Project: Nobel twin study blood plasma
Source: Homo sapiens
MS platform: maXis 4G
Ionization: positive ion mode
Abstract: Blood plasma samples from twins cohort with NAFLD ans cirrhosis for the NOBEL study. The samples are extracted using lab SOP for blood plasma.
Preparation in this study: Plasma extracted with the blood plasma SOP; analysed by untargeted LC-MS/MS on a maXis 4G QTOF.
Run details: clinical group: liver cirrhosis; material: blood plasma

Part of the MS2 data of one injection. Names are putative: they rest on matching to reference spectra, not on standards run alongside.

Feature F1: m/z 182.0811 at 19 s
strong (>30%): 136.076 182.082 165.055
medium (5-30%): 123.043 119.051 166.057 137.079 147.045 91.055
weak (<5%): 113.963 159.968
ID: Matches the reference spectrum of Tyrosine. Formula C9H11NO3, ion [M+H]+, structure NC(Cc1ccc(O)cc1)C(=O)O. Belongs to Organic acids and derivatives / Carboxylic acids and derivatives.
Peak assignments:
- 136.076 C8H10NO+ (CH2O2 lost)
- 165.055 C9H9O3+ (NH3 lost)
- 182.082 C9H12NO3+ (precursor)

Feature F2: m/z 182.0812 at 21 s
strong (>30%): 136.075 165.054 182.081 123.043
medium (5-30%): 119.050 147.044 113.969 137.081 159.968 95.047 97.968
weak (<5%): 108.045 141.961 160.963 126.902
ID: [M+H]+ of Tyrosine (C9H11NO3); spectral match. C(=O)(O)C(N)Cc1ccc(O)cc1. Compound class: Organic acids and derivatives > Carboxylic acids and derivatives.
Peak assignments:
- 119.050 C8H7O+ (CH5NO2 lost)
- 136.075 C8H10NO+ (CH2O2 lost)
- 147.044 C9H7O2+ (H2O + NH3 lost)
- 165.054 C9H9O3+ (NH3 lost)
- 182.081 C9H12NO3+ (precursor)

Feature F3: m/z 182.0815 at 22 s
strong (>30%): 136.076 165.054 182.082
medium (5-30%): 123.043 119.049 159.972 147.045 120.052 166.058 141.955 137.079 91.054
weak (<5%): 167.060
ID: Composition C9H12NO3+; not identified further. Class: Carboxylic acids and derivatives. Confidence 1.00.
Peak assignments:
- 91.054 C7H7+ (C2H5NO3 lost)
- 119.049 C8H7O+ (CH5NO2 lost)
- 136.076 C8H10NO+ (CH2O2 lost)
- 147.045 C9H7O2+ (H2O + NH3 lost)
- 165.054 C9H9O3+ (NH3 lost)
- 182.082 C9H12NO3+ (precursor)

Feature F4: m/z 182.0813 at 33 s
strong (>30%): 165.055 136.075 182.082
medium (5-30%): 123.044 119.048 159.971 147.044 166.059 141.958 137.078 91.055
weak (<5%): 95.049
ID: Neutral formula C9H11NO3 ([M+H]+); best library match Tyrosine, SMILES NC(Cc1ccc(O)cc1)C(=O)O. Compound class: Carboxylic acids and derivatives.
Peak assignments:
- 91.055 C7H7+ (C2H5NO3 lost)
- 119.048 C8H7O+ (CH5NO2 lost)
- 123.044 C7H7O2+ (C2H5NO lost)
- 136.075 C8H10NO+ (CH2O2 lost)
- 147.044 C9H7O2+ (H2O + NH3 lost)
- 165.055 C9H9O3+ (NH3 lost)
- 182.082 C9H12NO3+ (precursor)

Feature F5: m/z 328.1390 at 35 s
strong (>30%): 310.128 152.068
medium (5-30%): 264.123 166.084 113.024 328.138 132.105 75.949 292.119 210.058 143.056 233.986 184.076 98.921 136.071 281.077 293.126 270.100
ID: Composition C15H22NO7+; not identified further. Confidence 0.94.
Peak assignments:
- 113.024 C5H5O3+
- 184.076 C12H10NO+
- 264.123 C14H18NO4+ (CH2O2 + H2O lost)
- 310.128 C15H20NO6+ (H2O lost)
- 328.138 C15H22NO7+ (precursor)

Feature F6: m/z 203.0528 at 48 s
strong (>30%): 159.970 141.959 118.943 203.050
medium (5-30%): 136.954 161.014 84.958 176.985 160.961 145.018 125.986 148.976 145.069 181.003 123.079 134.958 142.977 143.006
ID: No confident match or formula.

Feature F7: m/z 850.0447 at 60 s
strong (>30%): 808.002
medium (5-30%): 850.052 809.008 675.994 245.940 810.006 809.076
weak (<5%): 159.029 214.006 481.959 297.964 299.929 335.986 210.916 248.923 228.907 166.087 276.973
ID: No confident match or formula.

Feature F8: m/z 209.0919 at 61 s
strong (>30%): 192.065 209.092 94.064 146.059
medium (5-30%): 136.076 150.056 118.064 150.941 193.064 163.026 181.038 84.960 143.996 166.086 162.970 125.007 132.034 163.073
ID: Composition C10H13N2O3+; not identified further. Confidence 1.00.
Ranked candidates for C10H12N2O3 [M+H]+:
- Kynurenine, Nc1ccccc1C(=O)CC(N)C(=O)O: 26%
- other: 74%
Peak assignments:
- 94.064 C6H8N+
- 136.076 C8H10NO+ (C2H3NO2 lost)
- 146.059 C9H8NO+ (CH5NO2 lost)
- 150.056 C8H8NO2+ (C2H5NO lost)
- 166.086 C9H12NO2+ (HNCO lost)
- 192.065 C10H10NO3+ (NH3 lost)
- 209.092 C10H13N2O3+ (precursor)

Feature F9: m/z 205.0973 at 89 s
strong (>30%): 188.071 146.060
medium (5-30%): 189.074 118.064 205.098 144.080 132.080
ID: Putatively Tryptophan (C11H12N2O2, [M+H]+): NC(Cc1c[nH]c2ccccc12)C(=O)O Alternative with the same formula: O=C(O)CNCc1c[nH]c2ccccc12. (Organoheterocyclic compounds / Indoles and derivatives).
Peak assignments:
- 118.064 C8H8N+ (C3H5NO2 lost)
- 144.080 C10H10N+ (CH3NO2 lost)
- 146.060 C9H8NO+ (C2H5NO lost)
- 188.071 C11H10NO2+ (NH3 lost)
- 205.098 C11H13N2O2+ (precursor)

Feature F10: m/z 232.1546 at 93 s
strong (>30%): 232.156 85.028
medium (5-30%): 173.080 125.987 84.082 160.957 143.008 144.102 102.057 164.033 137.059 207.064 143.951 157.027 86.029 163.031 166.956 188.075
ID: [M+H]+ of CAR 4:0, C11H21NO4 (rule-based lipid annotation).
Peak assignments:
- 85.028 C4H5O2+
- 137.059 C8H9O2+ (C3H13NO2 lost)
- 144.102 C7H14NO2+ (C4H8O2 lost)
- 232.156 C11H22NO4+ (precursor)

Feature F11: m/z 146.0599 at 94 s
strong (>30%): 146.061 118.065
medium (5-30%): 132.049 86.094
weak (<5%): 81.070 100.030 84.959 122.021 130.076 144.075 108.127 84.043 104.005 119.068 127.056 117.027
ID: Composition C9H8NO+; not identified further. Confidence 0.99.
Peak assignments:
- 118.065 C8H8N+ (CO lost)
- 146.061 C9H8NO+ (precursor)

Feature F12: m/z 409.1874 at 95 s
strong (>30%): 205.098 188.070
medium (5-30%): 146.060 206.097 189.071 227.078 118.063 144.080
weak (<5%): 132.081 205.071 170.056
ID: Composition C22H25N4O4+; not identified further. Class: Indoles and derivatives. Confidence 0.99.
Peak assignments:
- 132.081 C9H10N+
- 144.080 C10H10N+
- 146.060 C9H8NO+
- 188.070 C11H10NO2+
- 205.071 C9H9N4O2+
- 205.098 C11H13N2O2+
- 206.097 C15H12N+

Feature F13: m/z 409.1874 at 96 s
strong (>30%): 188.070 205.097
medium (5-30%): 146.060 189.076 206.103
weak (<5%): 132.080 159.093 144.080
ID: Composition C22H25N4O4+; not identified further. Class: Indoles and derivatives. Confidence 0.99.
Peak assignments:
- 132.080 C9H10N+
- 146.060 C9H8NO+
- 188.070 C11H10NO2+
- 205.097 C11H13N2O2+

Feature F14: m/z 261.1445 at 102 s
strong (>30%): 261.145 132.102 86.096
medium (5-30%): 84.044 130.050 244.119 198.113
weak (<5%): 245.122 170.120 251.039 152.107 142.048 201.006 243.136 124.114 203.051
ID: gamma-Glutamylleucine, C11H20N2O5, [M+H]+, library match (level 2). SMILES CC(C)CC(N=C(O)CCC(N)C(=O)O)C(=O)O Regioisomers cannot be ruled out by MS2. Belongs to Carboxylic acids and derivatives.
Peak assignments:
- 84.044 C4H6NO+
- 86.096 C5H12N+
- 130.050 C5H8NO3+
- 132.102 C6H14NO2+
- 152.107 C9H14NO+
- 261.145 C11H21N2O5+ (precursor)

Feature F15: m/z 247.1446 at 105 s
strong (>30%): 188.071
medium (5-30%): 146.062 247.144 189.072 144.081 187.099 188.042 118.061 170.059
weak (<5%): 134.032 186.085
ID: Composition C14H19N2O2+; not identified further. Confidence 0.97.
Peak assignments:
- 144.081 C10H10N+
- 170.059 C11H8NO+ (C3H11NO lost)
- 188.071 C11H10NO2+ (C3H9N lost)
- 247.144 C14H19N2O2+ (precursor)

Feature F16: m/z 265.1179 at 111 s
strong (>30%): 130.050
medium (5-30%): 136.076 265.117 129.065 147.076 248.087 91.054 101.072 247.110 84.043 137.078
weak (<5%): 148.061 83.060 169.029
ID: C13H16N2O4, seen as [M+H]+. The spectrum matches Phenylacetylglutamine, NC(=O)CCC(NC(=O)Cc1ccccc1)C(=O)O (MSI level 2). Compound class: Carboxylic acids and derivatives.
Peak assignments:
- 84.043 C4H6NO+
- 91.054 C7H7+ benzyl/tropylium
- 129.065 C5H9N2O2+
- 130.050 C5H8NO3+ (piece *C(CCC(N)=O)C(=O)O)
- 136.076 C8H10NO+ (piece *NC(=O)Cc1ccccc1)
- 147.076 C5H11N2O3+ (piece *NC(CCC(N)=O)C(=O)O)
- 265.117 C13H17N2O4+ (precursor)

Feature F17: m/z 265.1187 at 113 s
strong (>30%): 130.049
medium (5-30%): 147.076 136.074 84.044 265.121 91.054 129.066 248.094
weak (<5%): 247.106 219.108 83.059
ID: Phenylacetylglutamine, C13H16N2O4, [M+H]+, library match (level 2). SMILES NC(=O)CCC(NC(=O)Cc1ccccc1)C(=O)O No standard was run, so an isomer is possible. Belongs to Organic acids and derivatives > Carboxylic acids and derivatives.
Peak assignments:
- 83.059 C4H7N2+
- 84.044 C4H6NO+
- 91.054 C7H7+ benzyl/tropylium
- 129.066 C5H9N2O2+
- 130.049 C5H8NO3+ (piece *C(CCC(N)=O)C(=O)O)
- 147.076 C5H11N2O3+ (piece *NC(CCC(N)=O)C(=O)O)

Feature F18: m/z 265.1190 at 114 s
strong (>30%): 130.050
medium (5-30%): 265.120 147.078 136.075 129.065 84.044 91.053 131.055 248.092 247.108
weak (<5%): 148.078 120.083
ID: Phenylacetylglutamine, C13H16N2O4, [M+H]+, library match (level 2). SMILES C(CCC(N)=O)(NC(=O)Cc1ccccc1)C(=O)O. Class: Organic acids and derivatives / Carboxylic acids and derivatives.
Peak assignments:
- 84.044 C4H6NO+
- 129.065 C5H9N2O2+
- 130.050 C5H8NO3+ (piece *C(CCC(N)=O)C(=O)O)
- 136.075 C8H10NO+ (piece *NC(=O)Cc1ccccc1)
- 247.108 C13H15N2O3+ (H2O lost)
- 248.092 C13H14NO4+ (NH3 lost)
- 265.120 C13H17N2O4+ (precursor)

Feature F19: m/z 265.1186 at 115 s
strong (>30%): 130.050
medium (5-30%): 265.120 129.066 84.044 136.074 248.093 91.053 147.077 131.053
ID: C13H16N2O4, seen as [M+H]+. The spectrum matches Phenylacetylglutamine, NC(=O)CCC(NC(=O)Cc1ccccc1)C(=O)O (MSI level 2). Compound class: Carboxylic acids and derivatives.
Peak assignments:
- 84.044 C4H6NO+
- 91.053 C7H7+ benzyl/tropylium
- 129.066 C5H9N2O2+
- 130.050 C5H8NO3+ (piece *C(CCC(N)=O)C(=O)O)
- 147.077 C5H11N2O3+ (piece *NC(CCC(N)=O)C(=O)O)
- 265.120 C13H17N2O4+ (precursor)

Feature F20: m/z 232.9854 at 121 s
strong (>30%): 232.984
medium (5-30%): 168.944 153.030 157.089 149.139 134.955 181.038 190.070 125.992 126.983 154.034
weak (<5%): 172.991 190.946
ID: No confident match or formula.

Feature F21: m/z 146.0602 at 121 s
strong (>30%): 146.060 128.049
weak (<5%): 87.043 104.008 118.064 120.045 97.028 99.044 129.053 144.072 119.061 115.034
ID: Composition C9H8NO+; not identified further. Confidence 1.00.
Peak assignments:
- 120.045 C7H6NO+ (C2H2 lost)
- 128.049 C9H6N+ (H2O lost)
- 146.060 C9H8NO+ (precursor)

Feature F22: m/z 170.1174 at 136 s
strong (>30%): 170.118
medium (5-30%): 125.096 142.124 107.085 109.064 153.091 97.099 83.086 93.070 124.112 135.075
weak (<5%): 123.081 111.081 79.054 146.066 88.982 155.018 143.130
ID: Composition C9H16NO2+; not identified further. Confidence 1.00.
Peak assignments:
- 79.054 C6H7+ (C3H9NO2 lost)
- 83.086 C6H11+ (C3H5NO2 lost)
- 93.070 C7H9+ (C2H7NO2 lost)
- 107.085 C8H11+ (CH5NO2 lost)
- 109.064 C7H9O+ (C2H7NO lost)
- 111.081 C7H11O+ (C2H5NO lost)
- 123.081 C8H11O+ (CH5NO lost)
- 124.112 C8H14N+ (CH2O2 lost)
- 125.096 C8H13O+ (CH3NO lost)
- 153.091 C9H13O2+ (NH3 lost)
- 170.118 C9H16NO2+ (precursor)

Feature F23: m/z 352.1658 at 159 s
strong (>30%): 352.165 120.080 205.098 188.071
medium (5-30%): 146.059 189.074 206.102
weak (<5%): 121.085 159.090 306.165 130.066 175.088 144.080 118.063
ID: Putatively H-phe-trp-oh (C20H21N3O3, [M+H]+): NC(Cc1ccccc1)C(=O)NC(Cc1c[nH]c2ccccc12)C(=O)O. Belongs to Organic acids and derivatives / Carboxylic acids and derivatives.
Peak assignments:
- 120.080 C8H10N+ phenylalanine immonium
- 146.059 C9H8NO+
- 188.071 C11H10NO2+ (piece *C(Cc1c[nH]c2ccccc12)C(=O)O)
- 205.098 C11H13N2O2+ (piece *NC(Cc1c[nH]c2ccccc12)C(=O)O)
- 352.165 C20H22N3O3+ (precursor)

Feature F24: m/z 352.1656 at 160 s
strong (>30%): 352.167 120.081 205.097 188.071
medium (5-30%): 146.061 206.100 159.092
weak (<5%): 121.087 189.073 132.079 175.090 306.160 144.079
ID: Putatively H-phe-trp-oh (C20H21N3O3, [M+H]+): NC(Cc1ccccc1)C(=O)NC(Cc1c[nH]c2ccccc12)C(=O)O. (Carboxylic acids and derivatives).
Peak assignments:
- 120.081 C8H10N+ phenylalanine immonium
- 159.092 C10H11N2+ tryptophan immonium
- 188.071 C11H10NO2+ (piece *C(Cc1c[nH]c2ccccc12)C(=O)O)
- 205.097 C11H13N2O2+ (piece *NC(Cc1c[nH]c2ccccc12)C(=O)O)
- 306.160 C19H20N3O+ (CH2O2 lost)
- 352.167 C20H22N3O3+ (precursor)

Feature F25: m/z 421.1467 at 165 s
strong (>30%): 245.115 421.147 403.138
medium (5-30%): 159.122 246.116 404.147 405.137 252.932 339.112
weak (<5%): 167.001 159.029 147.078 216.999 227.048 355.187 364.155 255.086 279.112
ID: Composition C19H26NaO9+; not identified further. Confidence 0.90.
Peak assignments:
- 147.078 C8H12NaO+
- 159.029 C6H7O5+
- 245.115 C13H18NaO3+
- 255.086 C12H15O6+
- 421.147 C19H26NaO9+ (precursor)

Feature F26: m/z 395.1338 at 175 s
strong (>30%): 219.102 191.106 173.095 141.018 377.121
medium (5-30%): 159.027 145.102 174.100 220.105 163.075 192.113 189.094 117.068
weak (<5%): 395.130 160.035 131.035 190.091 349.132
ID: Composition C19H23O9+; not identified further. Confidence 0.99.
Peak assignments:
- 141.018 C6H5O4+
- 163.075 C10H11O2+
- 173.095 C12H13O+
- 191.106 C12H15O2+
- 219.102 C13H15O3+
- 395.130 C19H23O9+ (precursor)

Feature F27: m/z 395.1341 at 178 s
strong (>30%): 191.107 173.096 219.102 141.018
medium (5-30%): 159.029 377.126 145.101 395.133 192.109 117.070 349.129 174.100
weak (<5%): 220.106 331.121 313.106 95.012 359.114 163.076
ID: Composition C19H23O9+; not identified further. Confidence 0.99.
Peak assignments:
- 117.070 C9H9+
- 141.018 C6H5O4+
- 145.101 C11H13+
- 159.029 C6H7O5+
- 173.096 C12H13O+
- 191.107 C12H15O2+
- 219.102 C13H15O3+
- 349.129 C18H21O7+ (CH2O2 lost)
- 395.133 C19H23O9+ (precursor)

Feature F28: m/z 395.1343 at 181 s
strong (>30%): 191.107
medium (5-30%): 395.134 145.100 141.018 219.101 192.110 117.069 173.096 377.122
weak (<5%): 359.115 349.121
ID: Composition C19H23O9+; not identified further. Confidence 0.92.
Ranked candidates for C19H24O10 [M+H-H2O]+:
- CC(Cc1ccc(C(C)C(=O)OC2OC(C(=O)O)C(O)C(O)C2O)cc1)C(=O)O: 21%
- other: 79%
Peak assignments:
- 117.069 C9H9+
- 141.018 C6H5O4+
- 173.096 C12H13O+
- 191.107 C12H15O2+
- 219.101 C13H15O3+
- 377.122 C19H21O8+ (H2O lost)
- 395.134 C19H23O9+ (precursor)

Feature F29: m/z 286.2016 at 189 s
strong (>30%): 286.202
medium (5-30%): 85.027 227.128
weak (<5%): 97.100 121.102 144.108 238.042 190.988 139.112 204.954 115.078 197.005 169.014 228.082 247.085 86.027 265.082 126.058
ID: Composition C15H28NO4+; not identified further. Class: Fatty Acyls. Confidence 0.99.
Peak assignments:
- 85.027 C4H5O2+
- 139.112 C9H15O+
- 227.128 C12H19O4+ (C3H9N lost)
- 286.202 C15H28NO4+ (precursor)
